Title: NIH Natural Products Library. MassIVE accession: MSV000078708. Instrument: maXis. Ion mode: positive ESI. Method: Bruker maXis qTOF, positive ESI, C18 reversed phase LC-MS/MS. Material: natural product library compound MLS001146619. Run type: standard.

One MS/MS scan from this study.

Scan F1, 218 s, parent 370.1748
109.027 20
118.065 26 C8H8N+
119.155 8
120.080 23 C8H10N+
124.051 24 C5H6N3O+
131.071 15 C6H11O3+
132.884 20
133.073 8
137.037 22
137.066 26
145.076 19 C9H9N2+
146.104 16
147.093 24 C9H11N2+
163.126 50
165.054 49 C9H9O3+
166.063 19
167.067 18
183.944 19
189.100 100
190.109 19 C8H16NO4+
191.109 18 C12H15O2+
198.153 21
222.903 21
303.015 20
317.160 14
340.027 8
368.419 12
The ion is C20H24N3O4+.
